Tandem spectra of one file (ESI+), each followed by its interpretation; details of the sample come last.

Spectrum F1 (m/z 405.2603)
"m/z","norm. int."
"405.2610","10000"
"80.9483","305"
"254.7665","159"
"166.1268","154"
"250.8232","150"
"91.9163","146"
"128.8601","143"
Unknown. Retention 361 s.

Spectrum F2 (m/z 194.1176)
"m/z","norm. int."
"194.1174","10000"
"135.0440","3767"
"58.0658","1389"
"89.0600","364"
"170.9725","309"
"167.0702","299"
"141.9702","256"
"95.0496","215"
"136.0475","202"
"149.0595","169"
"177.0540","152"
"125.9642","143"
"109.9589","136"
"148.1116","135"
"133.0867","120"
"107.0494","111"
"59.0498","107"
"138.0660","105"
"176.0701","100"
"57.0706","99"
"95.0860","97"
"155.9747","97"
Ion formula C11H16NO2+; adduct and structure open. Retention 361 s.
Peak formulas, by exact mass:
- 58.0658: C3H8N+ loss of C8H8O2
- 95.0496: C6H7O+ loss of C5H9NO
- 135.0440: C8H7O2+ loss of C3H9N
- 149.0595: C9H9O2+ loss of C2H7N
- 194.1174: C11H16NO2+ precursor
Candidates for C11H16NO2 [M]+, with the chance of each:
- (4-carboxyphenyl)methyl-trimethylazanium, C[N+](C)(C)Cc1ccc(C(=O)O)cc1: 0.15
- not listed: 0.85

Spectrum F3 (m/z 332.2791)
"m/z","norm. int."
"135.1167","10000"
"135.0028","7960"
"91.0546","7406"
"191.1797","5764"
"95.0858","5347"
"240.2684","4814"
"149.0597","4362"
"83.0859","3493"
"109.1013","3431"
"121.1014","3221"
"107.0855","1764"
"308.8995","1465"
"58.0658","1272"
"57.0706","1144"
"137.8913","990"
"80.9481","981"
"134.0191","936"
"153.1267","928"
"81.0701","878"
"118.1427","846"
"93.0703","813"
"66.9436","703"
Ion formula C18H38NO4+; adduct and structure open. Retention 364 s.
Peak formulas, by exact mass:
- 57.0706: C4H9+
- 81.0701: C6H9+
- 83.0859: C6H11+
- 91.0546: C7H7+
- 93.0703: C7H9+
- 95.0858: C7H11+
- 107.0855: C8H11+
- 109.1013: C8H13+
- 121.1014: C9H13+
- 135.1167: C10H15+ loss of C8H23NO4
- 153.1267: C10H17O+ loss of C8H21NO3
- 240.2684: C16H34N+ loss of C2H4O4

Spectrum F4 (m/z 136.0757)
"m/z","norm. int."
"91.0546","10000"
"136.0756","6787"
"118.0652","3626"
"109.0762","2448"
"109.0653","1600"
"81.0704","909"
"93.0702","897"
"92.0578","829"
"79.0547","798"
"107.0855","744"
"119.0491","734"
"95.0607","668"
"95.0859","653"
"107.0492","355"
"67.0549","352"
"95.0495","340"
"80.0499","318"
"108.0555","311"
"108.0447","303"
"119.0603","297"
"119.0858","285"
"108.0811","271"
Ion formula C8H10NO+; adduct and structure open. Retention 365 s.
Peak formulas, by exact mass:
- 79.0547: C6H7+ loss of C2H3NO
- 81.0704: C6H9+ loss of C2HNO
- 91.0546: C7H7+ loss of CH3NO
- 93.0702: C7H9+ loss of HNCO
- 109.0653: C7H9O+ loss of HCN
- 118.0652: C8H8N+ loss of H2O
- 119.0491: C8H7O+ loss of NH3
- 136.0756: C8H10NO+ precursor

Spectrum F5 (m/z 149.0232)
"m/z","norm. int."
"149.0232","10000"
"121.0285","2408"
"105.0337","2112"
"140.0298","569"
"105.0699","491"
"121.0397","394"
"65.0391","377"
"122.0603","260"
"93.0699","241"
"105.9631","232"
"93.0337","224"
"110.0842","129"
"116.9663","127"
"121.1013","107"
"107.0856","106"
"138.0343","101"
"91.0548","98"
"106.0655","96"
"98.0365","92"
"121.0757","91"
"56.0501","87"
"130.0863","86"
Ion formula C8H5O3+; adduct and structure open. Retention 365 s.
Peak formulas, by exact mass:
- 65.0391: C5H5+ loss of C3O3
- 93.0337: C6H5O+ loss of C2O2
- 105.0337: C7H5O+ loss of CO2
- 121.0285: C7H5O2+ loss of CO
- 149.0232: C8H5O3+ precursor

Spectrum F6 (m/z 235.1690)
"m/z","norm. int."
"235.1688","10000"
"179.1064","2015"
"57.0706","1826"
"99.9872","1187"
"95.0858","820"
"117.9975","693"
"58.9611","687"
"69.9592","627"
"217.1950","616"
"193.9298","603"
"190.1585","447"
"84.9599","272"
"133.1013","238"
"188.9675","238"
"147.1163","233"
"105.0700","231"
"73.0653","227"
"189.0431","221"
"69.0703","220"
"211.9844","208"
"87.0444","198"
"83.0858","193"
Ion formula C15H23O2+; adduct and structure open. Retention 366 s.
Peak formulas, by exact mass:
- 57.0706: C4H9+ loss of C11H14O2
- 69.0703: C5H9+ loss of C10H14O2
- 73.0653: C4H9O+ loss of C11H14O
- 83.0858: C6H11+ loss of C9H12O2
- 87.0444: C4H7O2+ loss of C11H16
- 95.0858: C7H11+ loss of C8H12O2
- 105.0700: C8H9+ loss of C7H14O2
- 133.1013: C10H13+ loss of C5H10O2
- 147.1163: C11H15+ loss of C4H8O2
- 179.1064: C11H15O2+ loss of C4H8
- 235.1688: C15H23O2+ precursor

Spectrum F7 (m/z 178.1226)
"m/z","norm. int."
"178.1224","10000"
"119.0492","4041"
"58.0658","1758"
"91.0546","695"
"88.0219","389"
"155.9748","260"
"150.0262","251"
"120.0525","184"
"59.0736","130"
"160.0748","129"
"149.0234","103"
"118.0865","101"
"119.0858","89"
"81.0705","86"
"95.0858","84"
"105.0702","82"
Ion formula C11H16NO+; adduct and structure open. Retention 367 s.
Peak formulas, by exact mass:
- 58.0658: C3H8N+ loss of C8H8O
- 91.0546: C7H7+ loss of C4H9NO
- 119.0492: C8H7O+ loss of C3H9N
- 178.1224: C11H16NO+ precursor
Candidates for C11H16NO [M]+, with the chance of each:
- (3-formylphenyl)methyl-trimethylazanium, C[N+](C)(C)Cc1cccc(C=O)c1: 0.34
- (2-formylphenyl)methyl-trimethylazanium, C[N+](C)(C)Cc1ccccc1C=O: 0.27
- trimethyl(phenacyl)azanium, C[N+](C)(C)CC(=O)c1ccccc1: 0.16
- (4-formylphenyl)methyl-trimethylazanium, C[N+](C)(C)Cc1ccc(C=O)cc1: 0.04
- not listed: 0.19

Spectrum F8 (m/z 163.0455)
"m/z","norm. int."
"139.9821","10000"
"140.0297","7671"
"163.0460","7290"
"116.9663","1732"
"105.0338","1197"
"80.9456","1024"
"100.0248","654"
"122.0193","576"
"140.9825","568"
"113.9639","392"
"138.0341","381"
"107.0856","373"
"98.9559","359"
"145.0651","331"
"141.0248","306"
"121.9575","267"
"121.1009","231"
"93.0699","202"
Not annotated. Retention 369 s.

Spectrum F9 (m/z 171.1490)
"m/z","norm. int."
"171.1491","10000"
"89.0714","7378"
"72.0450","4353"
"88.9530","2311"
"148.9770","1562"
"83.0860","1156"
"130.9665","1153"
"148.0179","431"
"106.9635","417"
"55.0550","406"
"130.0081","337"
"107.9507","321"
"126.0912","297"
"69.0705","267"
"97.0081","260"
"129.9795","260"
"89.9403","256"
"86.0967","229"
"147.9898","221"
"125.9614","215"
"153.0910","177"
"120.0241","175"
Ion formula C9H19N2O+; adduct and structure open. Retention 371 s.
Peak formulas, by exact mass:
- 55.0550: C4H7+ loss of C5H12N2O
- 72.0450: C3H6NO+ loss of C6H13N
- 83.0860: C6H11+ loss of C3H8N2O
- 89.0714: C3H9N2O+ loss of C6H10
- 126.0912: C7H12NO+ loss of C2H7N
- 171.1491: C9H19N2O+ precursor
Candidates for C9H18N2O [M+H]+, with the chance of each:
- 3-Cyclohexyl-1,1-dimethylurea, CN(C)C(=O)NC1CCCCC1: 0.38
- not listed: 0.62

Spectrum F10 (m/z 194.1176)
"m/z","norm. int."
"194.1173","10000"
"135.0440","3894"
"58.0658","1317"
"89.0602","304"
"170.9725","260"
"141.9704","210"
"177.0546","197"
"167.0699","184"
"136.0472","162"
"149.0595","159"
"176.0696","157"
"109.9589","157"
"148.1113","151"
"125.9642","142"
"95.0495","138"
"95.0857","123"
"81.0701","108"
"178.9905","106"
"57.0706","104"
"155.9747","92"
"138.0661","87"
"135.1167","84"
Ion formula C11H16NO2+; adduct and structure open. Retention 371 s.
Peak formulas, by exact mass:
- 58.0658: C3H8N+ loss of C8H8O2
- 135.0440: C8H7O2+ loss of C3H9N
- 149.0595: C9H9O2+ loss of C2H7N
- 194.1173: C11H16NO2+ precursor
Candidates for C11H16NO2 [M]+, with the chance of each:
- (4-carboxyphenyl)methyl-trimethylazanium, C[N+](C)(C)Cc1ccc(C(=O)O)cc1: 0.15
- not listed: 0.85

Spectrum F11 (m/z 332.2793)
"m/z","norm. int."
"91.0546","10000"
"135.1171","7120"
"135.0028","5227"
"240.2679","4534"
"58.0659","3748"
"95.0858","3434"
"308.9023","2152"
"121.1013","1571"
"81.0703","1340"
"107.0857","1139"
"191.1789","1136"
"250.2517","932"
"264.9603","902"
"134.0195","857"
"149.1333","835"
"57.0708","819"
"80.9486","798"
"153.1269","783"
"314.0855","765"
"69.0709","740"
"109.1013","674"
Ion formula C18H38NO4+; adduct and structure open. Retention 374 s.
Peak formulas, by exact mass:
- 57.0708: C4H9+
- 69.0709: C5H9+
- 81.0703: C6H9+
- 91.0546: C7H7+
- 95.0858: C7H11+
- 107.0857: C8H11+
- 109.1013: C8H13+
- 121.1013: C9H13+
- 135.1171: C10H15+ loss of C8H23NO4
- 149.1333: C11H17+ loss of C7H21NO4
- 153.1269: C10H17O+ loss of C8H21NO3

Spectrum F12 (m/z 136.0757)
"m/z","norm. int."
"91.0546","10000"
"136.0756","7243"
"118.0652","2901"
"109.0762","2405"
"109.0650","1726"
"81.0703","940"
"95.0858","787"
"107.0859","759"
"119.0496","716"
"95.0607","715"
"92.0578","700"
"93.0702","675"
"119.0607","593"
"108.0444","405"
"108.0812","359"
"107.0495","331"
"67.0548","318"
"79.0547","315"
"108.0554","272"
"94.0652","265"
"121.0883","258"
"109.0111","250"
Ion formula C8H10NO+; adduct and structure open. Retention 376 s.
Peak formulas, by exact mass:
- 81.0703: C6H9+ loss of C2HNO
- 91.0546: C7H7+ loss of CH3NO
- 93.0702: C7H9+ loss of HNCO
- 108.0444: C6H6NO+ loss of C2H4
- 109.0650: C7H9O+ loss of HCN
- 118.0652: C8H8N+ loss of H2O
- 119.0496: C8H7O+ loss of NH3
- 136.0756: C8H10NO+ precursor

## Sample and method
Acquired on: Q Exactive
Run type: standard
Method: C18 positive ESI Q Exactive Plus
Dataset: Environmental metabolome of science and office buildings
Keywords: built environment
